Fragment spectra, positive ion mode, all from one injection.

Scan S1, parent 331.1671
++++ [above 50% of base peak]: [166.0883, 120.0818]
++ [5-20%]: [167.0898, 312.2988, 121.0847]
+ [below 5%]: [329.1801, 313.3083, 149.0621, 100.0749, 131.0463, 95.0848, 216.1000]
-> Ion formula C18H23N2O4+; adduct and structure open. Retention time: 1.0 min.
Annotated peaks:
- 166.0883: C9H12NO2+
- 120.0818: C8H10N+

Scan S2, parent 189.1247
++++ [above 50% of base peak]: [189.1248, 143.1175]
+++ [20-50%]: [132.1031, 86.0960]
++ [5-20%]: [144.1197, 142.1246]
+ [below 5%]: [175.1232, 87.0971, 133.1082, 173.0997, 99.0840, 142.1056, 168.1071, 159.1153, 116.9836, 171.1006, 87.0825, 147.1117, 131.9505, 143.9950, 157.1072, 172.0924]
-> Putatively Gly-Leu (C8H16N2O3, [M+H]+): CC(C)CC(NC(=O)CN)C(=O)O Stereochemistry is not determined. Retention time: 1.0 min.
Annotated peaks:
- 189.1248: C8H17N2O3+ precursor
- 143.1175: C7H15N2O+ (loss of CH2O2)
- 132.1031: C6H14NO2+ (loss of C2H3NO)
- 86.0960: C5H12N+

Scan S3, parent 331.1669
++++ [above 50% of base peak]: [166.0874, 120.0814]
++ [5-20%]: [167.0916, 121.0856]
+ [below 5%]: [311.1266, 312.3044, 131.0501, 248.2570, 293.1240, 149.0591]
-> Ion formula C18H23N2O4+; adduct and structure open. Retention time: 1.0 min.
Annotated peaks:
- 166.0874: C9H12NO2+
- 120.0814: C8H10N+

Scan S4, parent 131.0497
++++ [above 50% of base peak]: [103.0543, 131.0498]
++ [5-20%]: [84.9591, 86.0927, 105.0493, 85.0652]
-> Ion formula C9H7O+; adduct and structure open. Retention time: 1.2 min.
Candidates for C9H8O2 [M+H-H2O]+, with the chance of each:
- 30% Cinnamic acid, O=C(O)C=Cc1ccccc1
- 70% not listed
Annotated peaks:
- 131.0498: C9H7O+ precursor
- 103.0543: C8H7+ (loss of CO)

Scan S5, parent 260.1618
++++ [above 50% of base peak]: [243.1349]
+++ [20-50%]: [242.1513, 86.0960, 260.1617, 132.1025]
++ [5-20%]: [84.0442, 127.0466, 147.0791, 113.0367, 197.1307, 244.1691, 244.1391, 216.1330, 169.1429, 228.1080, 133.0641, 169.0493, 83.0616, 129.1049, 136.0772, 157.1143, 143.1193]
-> C11H22N3O4+; most likely C11H21N3O4 as [M+H]+. No structure assigned. Retention time: 1.2 min.
Candidates, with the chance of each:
- 8% Pyroglutamylleucine, CC(C)CC(NC(=O)C1CCC(=O)N1)C(=O)O as [M+NH4]+
- 4% CC(C)CC(NC(=O)CCC(N)C(N)=O)C(=O)O as [M+H]+ (in silico)
- 88% not listed
Annotated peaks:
- 260.1617: C11H22N3O4+ precursor
- 243.1349: C11H19N2O4+ (loss of NH3)
- 242.1513: C11H20N3O3+ (loss of H2O)
- 216.1330: C9H18N3O3+ (loss of C2H4O)
- 197.1307: C10H17N2O2+ (loss of CH5NO2)
- 143.1193: C7H15N2O+
- 136.0772: C8H10NO+
- 133.0641: C9H9O+
- 132.1025: C6H14NO2+
- 86.0960: C5H12N+
- 84.0442: C4H6NO+
- 83.0616: C4H7N2+

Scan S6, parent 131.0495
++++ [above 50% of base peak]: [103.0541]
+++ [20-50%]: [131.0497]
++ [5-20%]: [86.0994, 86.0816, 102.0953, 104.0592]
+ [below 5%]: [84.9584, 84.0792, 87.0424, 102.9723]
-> Ion formula C9H7O+; adduct and structure open. Retention time: 1.2 min.
Candidates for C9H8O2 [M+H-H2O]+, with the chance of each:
- 30% Cinnamic acid, O=C(O)C=Cc1ccccc1
- 70% not listed
Annotated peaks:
- 131.0497: C9H7O+ precursor
- 103.0541: C8H7+ (loss of CO)

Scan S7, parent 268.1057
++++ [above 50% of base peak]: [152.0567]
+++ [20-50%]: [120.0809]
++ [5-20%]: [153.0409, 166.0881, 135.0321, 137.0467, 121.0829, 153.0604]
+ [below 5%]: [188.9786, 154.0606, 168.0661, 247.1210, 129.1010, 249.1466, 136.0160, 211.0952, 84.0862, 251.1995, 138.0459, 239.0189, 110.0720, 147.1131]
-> C10H14N5O4+; most likely C10H13N5O4 as [M+H]+. No structure assigned. Retention time: 1.3 min.
Annotated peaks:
- 153.0409: C5H5N4O2+
- 152.0567: C5H6N5O+
- 137.0467: C5H5N4O+
- 120.0809: C8H10N+

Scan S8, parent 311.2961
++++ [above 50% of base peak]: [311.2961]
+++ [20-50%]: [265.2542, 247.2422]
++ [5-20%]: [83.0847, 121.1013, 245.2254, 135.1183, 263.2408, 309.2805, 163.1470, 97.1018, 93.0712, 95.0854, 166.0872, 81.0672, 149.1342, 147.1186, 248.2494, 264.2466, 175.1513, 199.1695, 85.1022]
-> C20H38O2, [M+H]+: FA 18:1 ethyl ester or an isomer (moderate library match). Retention time: 1.3 min.
Annotated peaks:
- 311.2961: C20H39O2+ precursor
- 265.2542: C18H33O+ (loss of C2H6O)
- 247.2422: C18H31+ (loss of C2H8O2)
- 199.1695: C12H23O2+
- 163.1470: C12H19+
- 149.1342: C11H17+
- 135.1183: C10H15+
- 121.1013: C9H13+
- 97.1018: C7H13+
- 95.0854: C7H11+
- 93.0712: C7H9+
- 85.1022: C6H13+
- 83.0847: C6H11+

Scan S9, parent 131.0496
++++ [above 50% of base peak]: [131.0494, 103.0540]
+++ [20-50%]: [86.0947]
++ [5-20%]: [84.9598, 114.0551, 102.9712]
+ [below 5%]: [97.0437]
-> No annotation. Retention time: 1.3 min.

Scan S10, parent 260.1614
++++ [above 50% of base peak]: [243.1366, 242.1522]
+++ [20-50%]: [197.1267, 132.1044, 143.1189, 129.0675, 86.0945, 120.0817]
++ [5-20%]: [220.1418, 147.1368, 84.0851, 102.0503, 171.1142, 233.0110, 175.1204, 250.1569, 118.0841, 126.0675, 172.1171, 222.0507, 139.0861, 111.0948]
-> Ion formula C11H22N3O4+; adduct and structure open. Retention time: 1.3 min.
Candidates, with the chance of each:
- 5% Pyroglutamylleucine, CC(C)CC(NC(=O)C1CCC(=O)N1)C(=O)O as [M+NH4]+
- 4% Gln-Leu, CC(C)CC(NC(=O)C(N)CCC(N)=O)C(=O)O as [M+H]+
- 4% CC(C)CC(NC(=O)CCC(N)C(N)=O)C(=O)O as [M+H]+ (in silico)
- 87% not listed
Annotated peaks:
- 243.1366: C11H19N2O4+ (loss of NH3)
- 242.1522: C11H20N3O3+ (loss of H2O)
- 171.1142: C8H15N2O2+ (loss of C3H7NO2)
- 143.1189: C7H15N2O+
- 139.0861: C7H11N2O+
- 129.0675: C5H9N2O2+
- 120.0817: C8H10N+

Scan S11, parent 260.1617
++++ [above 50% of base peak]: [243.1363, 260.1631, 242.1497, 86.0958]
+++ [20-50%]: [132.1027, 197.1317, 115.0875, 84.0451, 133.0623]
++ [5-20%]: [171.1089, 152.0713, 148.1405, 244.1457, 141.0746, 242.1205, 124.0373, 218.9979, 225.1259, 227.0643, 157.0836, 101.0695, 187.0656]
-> Ion formula C11H22N3O4+; adduct and structure open. Retention time: 1.3 min.
Candidates, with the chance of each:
- 22% Pyroglutamylleucine, CC(C)CC(NC(=O)C1CCC(=O)N1)C(=O)O as [M+NH4]+
- 3% Gln-Leu, CC(C)CC(NC(=O)C(N)CCC(N)=O)C(=O)O as [M+H]+
- 3% CC(C)CC(NC(=O)CCC(N)C(N)=O)C(=O)O as [M+H]+ (in silico)
- 72% not listed
Annotated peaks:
- 260.1631: C11H22N3O4+ precursor
- 243.1363: C11H19N2O4+ (loss of NH3)
- 242.1497: C11H20N3O3+ (loss of H2O)
- 225.1259: C11H17N2O3+ (loss of H2O + NH3)
- 152.0713: C8H10NO2+
- 133.0623: C4H9N2O3+
- 132.1027: C6H14NO2+
- 115.0875: C5H11N2O+
- 101.0695: C4H9N2O+
- 86.0958: C5H12N+
- 84.0451: C4H6NO+

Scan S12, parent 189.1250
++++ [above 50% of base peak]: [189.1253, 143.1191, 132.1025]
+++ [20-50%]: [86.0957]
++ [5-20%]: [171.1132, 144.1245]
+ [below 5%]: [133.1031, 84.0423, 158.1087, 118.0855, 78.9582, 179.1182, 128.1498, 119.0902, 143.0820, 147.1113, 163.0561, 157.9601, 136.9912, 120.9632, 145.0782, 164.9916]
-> C8H17N2O3+; most likely C8H16N2O3 as [M+H]+. No structure assigned. Retention time: 1.4 min.
Candidates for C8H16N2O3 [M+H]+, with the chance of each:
- 17% Gly-Ile, CCC(C)C(NC(=O)CN)C(=O)O
- 83% not listed
Annotated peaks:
- 189.1253: C8H17N2O3+ precursor
- 171.1132: C8H15N2O2+ (loss of H2O)
- 143.1191: C7H15N2O+ (loss of CH2O2)
- 132.1025: C6H14NO2+ (loss of C2H3NO)
- 118.0855: C5H12NO2+ (loss of C3H5NO)
- 86.0957: C5H12N+

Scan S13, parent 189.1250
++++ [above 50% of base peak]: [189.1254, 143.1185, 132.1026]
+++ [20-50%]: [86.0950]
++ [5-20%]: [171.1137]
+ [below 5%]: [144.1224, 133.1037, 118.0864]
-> C8H17N2O3+; most likely C8H16N2O3 as [M+H]+. No structure assigned. Class: Carboxylic acids and derivatives. Retention time: 1.4 min.
Candidates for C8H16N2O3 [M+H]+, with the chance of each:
- 17% Gly-Ile, CCC(C)C(NC(=O)CN)C(=O)O
- 83% not listed
Annotated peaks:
- 189.1254: C8H17N2O3+ precursor
- 171.1137: C8H15N2O2+ (loss of H2O)
- 143.1185: C7H15N2O+ (loss of CH2O2)
- 132.1026: C6H14NO2+ (loss of C2H3NO)
- 86.0950: C5H12N+

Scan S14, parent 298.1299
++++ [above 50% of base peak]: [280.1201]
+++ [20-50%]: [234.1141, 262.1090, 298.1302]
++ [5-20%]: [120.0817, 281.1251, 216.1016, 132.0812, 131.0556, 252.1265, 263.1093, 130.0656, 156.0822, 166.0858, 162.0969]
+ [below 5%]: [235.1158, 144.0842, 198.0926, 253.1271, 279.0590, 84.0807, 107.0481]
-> Level 3: related to the [M+H]+ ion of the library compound, O=CC(NC(Cc1ccccc1)C(=O)O)C(O)C(O)C(O)CO, with -CH2O (-30.0106 Da). That gives C14H19NO6 ([M+H]+). The scaffold is a hypothesis. Retention time: 1.4 min.
Annotated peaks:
- 298.1302: C14H20NO6+ precursor
- 280.1201: C14H18NO5+ (loss of H2O)
- 262.1090: C14H16NO4+ (loss of 2 H2O)
- 234.1141: C13H16NO3+ (loss of CH2O2 + H2O)
- 216.1016: C13H14NO2+ (loss of CH6O4)
- 198.0926: C13H12NO+
- 166.0858: C9H12NO2+
- 156.0822: C11H10N+
- 132.0812: C9H10N+
- 130.0656: C9H8N+
- 120.0817: C8H10N+
- 107.0481: C7H7O+

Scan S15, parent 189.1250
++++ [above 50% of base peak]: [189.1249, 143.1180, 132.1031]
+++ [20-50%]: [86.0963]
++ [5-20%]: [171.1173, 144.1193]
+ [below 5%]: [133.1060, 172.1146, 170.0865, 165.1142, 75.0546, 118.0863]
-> C8H17N2O3+; most likely C8H16N2O3 as [M+H]+. No structure assigned. Class: Carboxylic acids and derivatives. Retention time: 1.5 min.
Candidates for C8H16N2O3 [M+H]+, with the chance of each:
- 17% Gly-Ile, CCC(C)C(NC(=O)CN)C(=O)O
- 83% not listed
Annotated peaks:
- 189.1249: C8H17N2O3+ precursor
- 143.1180: C7H15N2O+ (loss of CH2O2)
- 132.1031: C6H14NO2+ (loss of C2H3NO)
- 86.0963: C5H12N+

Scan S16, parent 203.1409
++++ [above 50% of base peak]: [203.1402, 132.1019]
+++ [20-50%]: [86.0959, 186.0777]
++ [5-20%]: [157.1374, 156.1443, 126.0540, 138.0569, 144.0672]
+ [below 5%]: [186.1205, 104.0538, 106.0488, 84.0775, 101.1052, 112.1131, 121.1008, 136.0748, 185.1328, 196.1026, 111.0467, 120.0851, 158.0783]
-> C9H19N2O3+; most likely C9H18N2O3 as [M+H]+. No structure assigned. Class: Carboxylic acids and derivatives. Retention time: 1.5 min.
Candidates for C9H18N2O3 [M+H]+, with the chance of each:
- 36% Ala-Leu, CC(C)CC(NC(=O)C(C)N)C(=O)O
- 13% Ala-Ile, CCC(C)C(NC(=O)C(C)N)C(=O)O
- 51% not listed
Annotated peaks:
- 203.1402: C9H19N2O3+ precursor
- 144.0672: C6H10NO3+ (loss of C3H9N)
- 136.0748: C8H10NO+ (loss of CH9NO2)
- 132.1019: C6H14NO2+ (loss of C3H5NO)
- 126.0540: C6H8NO2+ (loss of C3H11NO)
- 112.1131: C7H14N+ (loss of C2H5NO3)
- 106.0488: C3H8NO3+ (loss of C6H11N)
- 86.0959: C5H12N+

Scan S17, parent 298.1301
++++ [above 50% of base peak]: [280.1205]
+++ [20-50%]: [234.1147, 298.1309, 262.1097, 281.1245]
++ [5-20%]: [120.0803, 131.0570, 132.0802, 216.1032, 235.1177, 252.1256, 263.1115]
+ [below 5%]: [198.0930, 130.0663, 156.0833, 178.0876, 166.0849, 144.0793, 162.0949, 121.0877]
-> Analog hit: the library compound | O=CC(NC(Cc1ccccc1)C(=O)O)C(O)C(O)C(O)CO | [M+H]+ | delta -30.0106 | -CH2O. So [M+H]+ of C14H19NO6. Treat the relationship as a lead only. Retention time: 1.5 min.
Annotated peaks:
- 298.1309: C14H20NO6+ precursor
- 280.1205: C14H18NO5+ (loss of H2O)
- 262.1097: C14H16NO4+ (loss of 2 H2O)
- 252.1256: C13H18NO4+ (loss of CH2O2)
- 234.1147: C13H16NO3+ (loss of CH2O2 + H2O)
- 216.1032: C13H14NO2+ (loss of CH6O4)
- 198.0930: C13H12NO+
- 178.0876: C10H12NO2+
- 166.0849: C9H12NO2+
- 132.0802: C9H10N+
- 130.0663: C9H8N+
- 120.0803: C8H10N+

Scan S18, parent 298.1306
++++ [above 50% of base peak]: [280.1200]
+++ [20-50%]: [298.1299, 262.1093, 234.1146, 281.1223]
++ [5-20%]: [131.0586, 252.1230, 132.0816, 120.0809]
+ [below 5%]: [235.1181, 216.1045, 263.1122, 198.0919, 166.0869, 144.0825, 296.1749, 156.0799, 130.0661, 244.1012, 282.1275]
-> C14H20NO6+; most likely C14H19NO6 as [M+H]+. No structure assigned. Retention time: 1.5 min.
Candidates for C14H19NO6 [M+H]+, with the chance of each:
- 24% O=C(O)C(Cc1ccccc1)NCC1(O)OCC(O)C1O
- 19% O=C(O)C(Cc1ccccc1)NCC(=O)C(O)C(O)CO
- 57% not listed
Annotated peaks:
- 298.1299: C14H20NO6+ precursor
- 280.1200: C14H18NO5+ (loss of H2O)
- 262.1093: C14H16NO4+ (loss of 2 H2O)
- 252.1230: C13H18NO4+ (loss of CH2O2)
- 234.1146: C13H16NO3+ (loss of CH2O2 + H2O)
- 216.1045: C13H14NO2+ (loss of CH6O4)
- 198.0919: C13H12NO+
- 132.0816: C9H10N+
- 120.0809: C8H10N+

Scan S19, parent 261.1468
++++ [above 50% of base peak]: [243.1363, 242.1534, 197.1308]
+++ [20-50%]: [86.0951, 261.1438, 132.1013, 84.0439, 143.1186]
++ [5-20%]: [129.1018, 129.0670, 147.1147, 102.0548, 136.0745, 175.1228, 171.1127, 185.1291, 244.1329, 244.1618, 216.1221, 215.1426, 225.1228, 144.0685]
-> C11H21N2O5+; most likely C11H20N2O5 as [M+H]+. No structure assigned. Retention time: 1.5 min.
Candidates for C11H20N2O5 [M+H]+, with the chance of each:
- 17% Glu-Leu, CC(C)CC(NC(=O)C(N)CCC(=O)O)C(=O)O
- 14% glutamylisoleucine, CCC(C)C(NC(=O)C(N)CCC(=O)O)C(=O)O
- 5% gamma-Glutamylleucine, CC(C)CC(NC(=O)CCC(N)C(=O)O)C(=O)O
- 64% not listed
Annotated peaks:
- 261.1438: C11H21N2O5+ precursor
- 243.1363: C11H19N2O4+ (loss of H2O)
- 225.1228: C11H17N2O3+ (loss of 2 H2O)
- 216.1221: C10H18NO4+ (loss of CH3NO)
- 197.1308: C10H17N2O2+ (loss of CH2O2 + H2O)
- 185.1291: C9H17N2O2+ (loss of C2H4O3)
- 171.1127: C8H15N2O2+ (loss of C3H6O3)
- 147.1147: C6H15N2O2+
- 143.1186: C7H15N2O+
- 136.0745: C8H10NO+
- 132.1013: C6H14NO2+
- 129.1018: C6H13N2O+
- 129.0670: C5H9N2O2+
- 102.0548: C4H8NO2+
- 86.0951: C5H12N+
- 84.0439: C4H6NO+

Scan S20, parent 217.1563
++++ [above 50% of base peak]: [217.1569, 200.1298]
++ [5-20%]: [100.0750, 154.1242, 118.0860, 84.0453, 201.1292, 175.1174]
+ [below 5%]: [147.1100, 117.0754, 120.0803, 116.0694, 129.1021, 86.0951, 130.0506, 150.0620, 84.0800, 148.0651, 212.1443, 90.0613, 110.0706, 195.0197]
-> C10H21N2O3+; most likely C10H20N2O3 as [M+H]+. No structure assigned. Retention time: 1.5 min.
Candidates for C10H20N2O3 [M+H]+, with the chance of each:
- 34% 2-(5-aminopentanoylamino)-3-methylbutanoic acid, CC(C)C(NC(=O)CCCCN)C(=O)O
- 66% not listed
Annotated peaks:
- 217.1569: C10H21N2O3+ precursor
- 200.1298: C10H18NO3+ (loss of NH3)
- 154.1242: C9H16NO+ (loss of CH5NO2)
- 130.0506: C5H8NO3+ (loss of C5H13N)
- 129.1021: C6H13N2O+ (loss of C4H8O2)
- 120.0803: C8H10N+ (loss of C2H11NO3)
- 118.0860: C5H12NO2+ (loss of C5H9NO)
- 116.0694: C5H10NO2+
- 100.0750: C5H10NO+
- 86.0951: C5H12N+
- 84.0800: C5H10N+
- 84.0453: C4H6NO+

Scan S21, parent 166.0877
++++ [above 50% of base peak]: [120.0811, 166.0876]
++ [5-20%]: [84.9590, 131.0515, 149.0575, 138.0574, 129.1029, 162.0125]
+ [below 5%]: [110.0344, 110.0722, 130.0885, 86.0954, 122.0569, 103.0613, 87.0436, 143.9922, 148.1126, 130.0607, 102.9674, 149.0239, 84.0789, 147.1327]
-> C9H12NO2+; most likely C9H11NO2 as [M+H]+. No structure assigned. Retention time: 1.5 min.
Candidates, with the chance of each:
- 10% Phenylalanine, NC(Cc1ccccc1)C(=O)O as [M+H]+
- 9% Cinnamic acid, O=C(O)C=Cc1ccccc1 as [M+NH4]+
- 81% not listed
Annotated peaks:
- 166.0876: C9H12NO2+ precursor
- 120.0811: C8H10N+ (loss of CH2O2)

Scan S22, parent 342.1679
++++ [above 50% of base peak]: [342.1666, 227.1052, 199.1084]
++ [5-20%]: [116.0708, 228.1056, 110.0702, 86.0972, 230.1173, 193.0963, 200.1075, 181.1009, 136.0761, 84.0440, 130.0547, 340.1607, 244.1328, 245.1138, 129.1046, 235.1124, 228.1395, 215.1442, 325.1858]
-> C15H24N3O6+; most likely C15H23N3O6 as [M+H]+. No structure assigned. Retention time: 1.6 min.
Candidates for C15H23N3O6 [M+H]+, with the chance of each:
- 24% Pro-Glu-Pro, O=C(O)CCC(NC(=O)C1CCCN1)C(=O)N1CCCC1C(=O)O
- 76% not listed
Annotated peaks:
- 342.1666: C15H24N3O6+ precursor
- 245.1138: C10H17N2O5+ (loss of C5H7NO)
- 230.1173: C14H16NO2+
- 200.1075: C13H14NO+
- 199.1084: C9H15N2O3+
- 193.0963: C10H13N2O2+
- 181.1009: C14H13+
- 136.0761: C8H10NO+
- 116.0708: C5H10NO2+
- 110.0702: C5H8N3+
- 86.0972: C5H12N+
- 84.0440: C4H6NO+

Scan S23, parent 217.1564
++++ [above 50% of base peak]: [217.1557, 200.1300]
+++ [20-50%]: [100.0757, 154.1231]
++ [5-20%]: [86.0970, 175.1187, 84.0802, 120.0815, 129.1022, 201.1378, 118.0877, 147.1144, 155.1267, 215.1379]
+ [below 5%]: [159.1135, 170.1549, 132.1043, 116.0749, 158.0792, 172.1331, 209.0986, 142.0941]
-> C10H21N2O3+; most likely C10H20N2O3 as [M+H]+. No structure assigned. Retention time: 1.6 min.
Candidates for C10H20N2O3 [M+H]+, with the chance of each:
- 34% 2-(5-aminopentanoylamino)-3-methylbutanoic acid, CC(C)C(NC(=O)CCCCN)C(=O)O
- 66% not listed
Annotated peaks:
- 217.1557: C10H21N2O3+ precursor
- 200.1300: C10H18NO3+ (loss of NH3)
- 159.1135: C7H15N2O2+ (loss of C3H6O)
- 154.1231: C9H16NO+ (loss of CH5NO2)
- 147.1144: C6H15N2O2+ (loss of C4H6O)
- 129.1022: C6H13N2O+ (loss of C4H8O2)
- 120.0815: C8H10N+ (loss of C2H11NO3)
- 118.0877: C5H12NO2+ (loss of C5H9NO)
- 100.0757: C5H10NO+
- 86.0970: C5H12N+
- 84.0802: C5H10N+

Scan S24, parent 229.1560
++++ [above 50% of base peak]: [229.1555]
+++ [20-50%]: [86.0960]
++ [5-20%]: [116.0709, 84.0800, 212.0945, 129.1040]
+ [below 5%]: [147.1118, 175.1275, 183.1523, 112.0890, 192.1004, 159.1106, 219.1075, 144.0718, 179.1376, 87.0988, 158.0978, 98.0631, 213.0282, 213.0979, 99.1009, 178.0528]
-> Ion formula C11H21N2O3+; adduct and structure open. May be an in-source fragment. Retention time: 1.6 min.
Annotated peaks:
- 229.1555: C11H21N2O3+ precursor
- 179.1376: C7H19N2O3+ (loss of C4H2)
- 158.0978: C11H12N+ (loss of H9NO3)
- 147.1118: C6H15N2O2+ (loss of C5H6O)
- 129.1040: C6H13N2O+
- 116.0709: C5H10NO2+
- 86.0960: C5H12N+
- 84.0800: C5H10N+

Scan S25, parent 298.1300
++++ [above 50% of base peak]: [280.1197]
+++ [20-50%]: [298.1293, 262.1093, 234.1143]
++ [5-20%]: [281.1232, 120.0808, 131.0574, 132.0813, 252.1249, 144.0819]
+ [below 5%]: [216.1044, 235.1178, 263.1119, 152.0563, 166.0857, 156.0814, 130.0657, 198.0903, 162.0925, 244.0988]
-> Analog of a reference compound (O=C(O)C(O)C(O)C(O)C(O)CNCC(O)c1ccccc1); mass difference -18.0106, -H2O. Ion formula C14H20NO6+. The link is tentative. Retention time: 1.6 min.
Annotated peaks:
- 298.1293: C14H20NO6+ precursor
- 280.1197: C14H18NO5+ (loss of H2O)
- 262.1093: C14H16NO4+ (loss of 2 H2O)
- 252.1249: C13H18NO4+ (loss of CH2O2)
- 244.0988: C14H14NO3+ (loss of 3 H2O)
- 234.1143: C13H16NO3+ (loss of CH2O2 + H2O)
- 216.1044: C13H14NO2+ (loss of CH6O4)
- 198.0903: C13H12NO+
- 162.0925: C10H12NO+
- 156.0814: C11H10N+
- 144.0819: C10H10N+
- 132.0813: C9H10N+
- 130.0657: C9H8N+
- 120.0808: C8H10N+

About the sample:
Species: Mus musculus
Acquired on: maXis
Preparation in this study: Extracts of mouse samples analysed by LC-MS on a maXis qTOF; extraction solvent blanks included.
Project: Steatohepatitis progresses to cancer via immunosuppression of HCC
